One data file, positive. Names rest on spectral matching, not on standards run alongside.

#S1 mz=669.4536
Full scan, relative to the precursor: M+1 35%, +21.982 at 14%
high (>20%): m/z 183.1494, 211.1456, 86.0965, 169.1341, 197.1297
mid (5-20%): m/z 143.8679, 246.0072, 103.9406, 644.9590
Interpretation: No annotation. Observed at 1.1 min. Energy setting: 50.

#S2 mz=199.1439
high (>20%): m/z 72.0807 [C4H10N+], 86.0964 [C5H12N+], 70.0650 [C4H8N+]
mid (5-20%): m/z 153.1024 [C8H13N2O+ (C2H6O lost)], 69.0698 [C5H9+], 55.0541 [C4H7+], 125.0710 [C6H9N2O+ (C4H10O lost)], 163.0863, 181.0972, 153.1381 [C9H17N2+ (CH2O2 lost)], 135.0920 [C8H11N2+ (C2H8O2 lost)], 121.0759 [C7H9N2+ (C3H10O2 lost)], 199.1427 [C10H19N2O2+ (precursor)], 97.0759 [C5H9N2+], 56.0492 [C3H6N+]
low (<5%): m/z 85.0760, 98.0598, 133.0762, 68.0497
Interpretation: The ion is C10H19N2O2+. Estimated probability 1.00. Observed at 1.1 min. Energy setting: 50.
Ranked candidates for C10H18N2O2 [M+H]+: 3,6-Diisopropylpiperazine-2,5-dione, CC(C)C1NC(=O)C(C(C)C)NC1=O: 0.22; 3-propan-2-yl-6-propylpiperazine-2,5-dione, CCCC1NC(=O)C(C(C)C)NC1=O: 0.14; none of these: 0.64

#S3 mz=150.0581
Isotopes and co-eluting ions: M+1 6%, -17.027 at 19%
high (>20%): m/z 56.0494 [C3H6N+ (C2H6O2S lost)], 61.0106 [C2H5S+ (C3H7NO2 lost)], 104.0527 [C4H10NS+ (CH2O2 lost)], 133.0315 [C5H9O2S+ (NH3 lost)]
mid (5-20%): m/z 102.0547 [C4H8NO2+ (CH4S lost)], 87.0264 [C4H7S+ (CH5NO2 lost)], 74.0235 [C2H4NO2+ (C3H8S lost)], 74.0603 [C3H8NO+ (C2H4OS lost)]
low (<5%): m/z 89.0296, 150.0584 [C5H12NO2S+ (precursor)]
Interpretation: Neutral formula C5H11NO2S ([M+H]+); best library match Methionine, SMILES C(CSC)C(N)C(=O)O. Compound class: Carboxylic acids and derivatives. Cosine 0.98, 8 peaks. Observed at 1.1 min. Energy setting: 50.

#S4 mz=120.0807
high (>20%): m/z 120.0806 [C8H10N+ (precursor)], 103.0541 [C8H7+ (NH3 lost)]
mid (5-20%): m/z 56.0494 [C3H6N+ (C5H4 lost)], 74.0599, 93.0696 [C7H9+ (HCN lost)], 91.0542 [C7H7+ (CH3N lost)]
low (<5%): m/z 77.0384 [C6H5+ (C2H5N lost)], 95.0491, 102.0544, 42.0338, 105.0449, 118.0646, 111.0806
Interpretation: The ion is C8H10N+. May be an in-source fragment. Estimated probability 1.00. Observed at 1.1 min. Energy setting: 50.

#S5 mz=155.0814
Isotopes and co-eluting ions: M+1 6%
high (>20%): m/z 155.0810 [C7H11N2O2+ (precursor)], 70.0650 [C4H8N+ (C3H3NO2 lost)], 127.0862 [C6H11N2O+ (CO lost)], 82.0649 [C5H8N+ (C2H3NO2 lost)]
mid (5-20%): m/z 98.0600 [C5H8NO+ (C2H3NO lost)], 99.0917 [C5H11N2+ (C2O2 lost)]
low (<5%): m/z 85.0396 [C3H5N2O+ (C4H6O lost)], 109.0843, 70.9118, 84.0809 [C5H10N+ (C2HNO2 lost)]
Interpretation: The ion is C7H11N2O2+. Likely class: Carboxylic acids and derivatives. Estimated probability 1.00. Observed at 1.1 min. Energy setting: 50.

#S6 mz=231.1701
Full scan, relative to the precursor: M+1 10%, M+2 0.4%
high (>20%): m/z 72.0807 [C4H10N+], 86.0963 [C5H12N+]
mid (5-20%): m/z 55.0541 [C4H7+]
low (<5%): m/z 69.0698, 70.0650 [C4H8N+], 132.1017 [C6H14NO2+ (C5H9NO lost)]
Interpretation: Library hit: ValylIsoleucine; C11H22N2O3; [M+H]+; CCC(C)C(NC(=O)C(N)C(C)C)C(=O)O. Regioisomers cannot be ruled out by MS2. Class: Carboxylic acids and derivatives. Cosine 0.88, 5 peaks. Observed at 1.1 min. Energy setting: 50.

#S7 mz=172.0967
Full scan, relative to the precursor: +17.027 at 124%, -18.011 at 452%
high (>20%): m/z 56.0495 [C3H6N+], 142.0863 [C7H12NO2+ (CH2O lost)], 172.0976 [C8H14NO3+ (precursor)], 72.0808 [C4H10N+]
mid (5-20%): m/z 126.1010, 112.0760 [C6H10NO+ (C2H4O2 lost)], 157.9091, 73.0842, 72.0762
Interpretation: The ion is C8H14NO3+. Estimated probability 1.00. Observed at 1.2 min. Energy setting: 50.

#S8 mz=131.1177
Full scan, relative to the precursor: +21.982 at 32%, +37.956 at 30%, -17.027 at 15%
high (>20%): m/z 86.0963 [C5H12N+ (CH3NO lost)], 69.0698 [C5H9+ (CH6N2O lost)], 114.0916 [C6H12NO+ (NH3 lost)], 46.0287 [CH4NO+ (C5H11N lost)], 58.0287 [C2H4NO+ (C4H11N lost)], 131.1186 [C6H15N2O+ (precursor)], 85.0843
mid (5-20%): m/z 103.0542
Interpretation: Likely formula C6H14N2O ([M+H]+, ion C6H15N2O+). Likely class: Carboxylic acids and derivatives. Estimated probability 0.97. Observed at 1.2 min. Energy setting: 50.
Ranked candidates for C6H14N2O [M+H]+: N-(5-aminopentyl)formamide, NCCCCCNC=O: 0.45; none of these: 0.55

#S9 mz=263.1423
high (>20%): m/z 70.0650 [C4H8N+], 120.0808 [C8H10N+], 86.0963 [C5H12N+], 56.0493 [C3H6N+], 116.0705 [C5H10NO2+]
mid (5-20%): m/z 61.0107 [C2H5S+], 104.0530 [C4H10NS+], 69.0699 [C5H9+]
low (<5%): m/z 136.0759, 179.8801, 53.0401, 94.0998, 121.0102, 111.0627
Interpretation: Likely formula C11H22N2O3S ([M+H]+, ion C11H23N2O3S+). Likely class: Carboxylic acids and derivatives. Estimated probability 0.98. Observed at 1.2 min. Energy setting: 50.
Ranked candidates for C11H22N2O3S [M+H]+: methionylisoleucine, CCC(C)C(NC(=O)C(N)CCSC)C(=O)O: 0.42; none of these: 0.58

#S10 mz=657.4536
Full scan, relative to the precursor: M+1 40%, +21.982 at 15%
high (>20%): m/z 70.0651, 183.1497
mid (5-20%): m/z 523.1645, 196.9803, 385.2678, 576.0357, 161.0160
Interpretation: No confident match or formula. Observed at 1.2 min. Energy setting: 50.

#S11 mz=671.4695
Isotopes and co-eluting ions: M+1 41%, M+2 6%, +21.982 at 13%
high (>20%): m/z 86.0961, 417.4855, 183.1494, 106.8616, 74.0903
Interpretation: No annotation. Observed at 1.3 min. Energy setting: 50.

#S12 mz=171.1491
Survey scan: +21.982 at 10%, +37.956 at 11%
high (>20%): m/z 72.0807 [C4H10N+ (C5H9NO lost)]
mid (5-20%): m/z 55.0542 [C4H7+], 70.0652 [C4H8N+], 46.0650 [C2H8N+], 72.0445 [C3H6NO+ (C6H13N lost)]
low (<5%): m/z 164.0150, 49.9727
Interpretation: The ion is C9H19N2O+. Likely class: Carboxylic acids and derivatives. Estimated probability 1.00. Observed at 1.3 min. Energy setting: 50.

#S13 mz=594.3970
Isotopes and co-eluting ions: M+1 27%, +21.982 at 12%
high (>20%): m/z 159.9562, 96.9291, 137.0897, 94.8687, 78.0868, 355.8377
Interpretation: Unknown. Observed at 1.3 min. Energy setting: 50.

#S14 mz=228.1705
high (>20%): m/z 70.0651 [C4H8N+], 211.1446 [C11H19N2O2+ (NH3 lost)], 84.0807 [C5H10N+], 127.0866 [C6H11N2O+], 72.0808 [C4H10N+], 86.0966 [C5H12N+], 183.1497 [C10H19N2O+ (CH3NO lost)], 228.1717 [C11H22N3O2+ (precursor)], 138.1278 [C9H16N+ (C2H6N2O2 lost)], 112.0762 [C6H10NO+], 99.0916 [C5H11N2+], 85.0397 [C3H5N2O+]
mid (5-20%): m/z 87.0996, 82.0648 [C5H8N+], 99.0562
Interpretation: The ion is C11H22N3O2+. Estimated probability 0.99. Observed at 1.3 min. Energy setting: 50.
Ranked candidates for C11H21N3O2 [M+H]+: CC(C)CC1NC(=O)C(CCCN)NC1=O (in silico): 0.07; 3-(4-aminobutyl)-6-propan-2-ylpiperazine-2,5-dione, CC(C)C1NC(=O)C(CCCCN)NC1=O (in silico): 0.04; none of these: 0.89

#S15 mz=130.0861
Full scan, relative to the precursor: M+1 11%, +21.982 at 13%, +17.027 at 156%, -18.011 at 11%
high (>20%): m/z 84.0807 [C5H10N+ (CH2O2 lost)], 84.0443 [C4H6NO+ (C2H6O lost)], 130.0862 [C6H12NO2+ (precursor)]
mid (5-20%): m/z 70.0652 [C4H8N+ (C2H4O2 lost)]
low (<5%): m/z 56.0496 [C3H6N+ (C3H6O2 lost)], 63.9757, 63.0714
Interpretation: Likely formula C6H11NO2 ([M+H]+, ion C6H12NO2+). Likely class: Carboxylic acids and derivatives. Estimated probability 0.99. Observed at 1.3 min. Energy setting: 50.
Ranked candidates for C6H11NO2 [M+H]+: Pipecolic acid, O=C(O)C1CCCCN1: 0.35; none of these: 0.65

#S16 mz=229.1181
high (>20%): m/z 70.0651 [C4H8N+]
low (<5%): m/z 86.0963, 116.0705
Interpretation: Likely formula C10H16N2O4 ([M+H]+, ion C10H17N2O4+). Likely class: Carboxylic acids and derivatives. Estimated probability 0.93. Observed at 1.4 min. Energy setting: 50.

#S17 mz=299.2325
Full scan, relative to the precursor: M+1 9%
high (>20%): m/z 200.1643 [C11H22NO2+ (C5H9NO lost)], 140.1433 [C9H18N+], 154.1595 [C10H20N+], 82.0141, 86.9451, 69.9116
Interpretation: The ion is C16H31N2O3+. Likely class: Carboxylic acids and derivatives. Estimated probability 1.00. Observed at 1.4 min. Energy setting: 50.

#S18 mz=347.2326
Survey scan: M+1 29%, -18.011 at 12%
high (>20%): m/z 234.1488 [C14H20NO2+], 120.0809 [C8H10N+], 105.0700 [C8H9+], 154.1588 [C10H20N+], 86.0963 [C5H12N+], 132.0812 [C9H10N+], 188.1428 [C13H18N+], 228.1128
Interpretation: The ion is C20H31N2O3+. Likely class: Carboxylic acids and derivatives. Estimated probability 0.96. Observed at 1.4 min. Energy setting: 50.

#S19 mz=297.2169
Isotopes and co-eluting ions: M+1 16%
high (>20%): m/z 70.0650 [C4H8N+], 200.1645 [C11H22NO2+ (C5H7NO lost)], 154.1592 [C10H20N+]
mid (5-20%): m/z 86.0964 [C5H12N+], 88.0393 [C3H6NO2+], 71.0854 [C5H11+], 98.0963 [C6H12N+], 120.0806 [C8H10N+]
low (<5%): m/z 200.1882, 69.0698 [C5H9+], 256.1819
Interpretation: The ion is C16H29N2O3+. Likely class: Carboxylic acids and derivatives. Estimated probability 0.97. Observed at 1.5 min. Energy setting: 50.

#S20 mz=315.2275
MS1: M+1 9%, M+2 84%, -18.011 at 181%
high (>20%): m/z 156.1381 [C9H18NO+], 70.0651 [C4H8N+], 72.0808 [C4H10N+], 86.0965 [C5H12N+], 170.1548 [C10H20NO+]
mid (5-20%): m/z 82.0651 [C5H8N+], 150.0917 [C9H12NO+], 71.0682
Interpretation: Likely formula C16H30N2O4 ([M+H]+, ion C16H31N2O4+). Likely class: Carboxylic acids and derivatives. Estimated probability 0.95. Observed at 1.5 min. Energy setting: 50.

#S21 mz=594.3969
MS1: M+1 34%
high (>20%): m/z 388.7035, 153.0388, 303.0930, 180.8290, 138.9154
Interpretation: Unknown. Observed at 1.5 min. Energy setting: 50.

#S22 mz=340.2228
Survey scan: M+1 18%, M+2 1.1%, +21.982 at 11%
high (>20%): m/z 181.1335 [C10H17N2O+], 82.0650 [C5H8N+], 153.1385 [C9H17N2+]
mid (5-20%): m/z 163.1228 [C10H15N2+], 139.0864 [C7H11N2O+], 124.1118 [C8H14N+]
low (<5%): m/z 209.1279 [C11H17N2O2+], 54.0337 [C3H4N+], 110.0602, 86.0962, 128.0709, 55.0542, 70.0650, 113.0710
Interpretation: Tentative composition C17H30N3O4+. Likely class: Carboxylic acids and derivatives. Estimated probability 0.73. Observed at 1.5 min. Energy setting: 50.

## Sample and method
Instrument: Thermo Orbitrap Exploris 240
Run type: pooled QC
Sample: material: Bacterial cells
Data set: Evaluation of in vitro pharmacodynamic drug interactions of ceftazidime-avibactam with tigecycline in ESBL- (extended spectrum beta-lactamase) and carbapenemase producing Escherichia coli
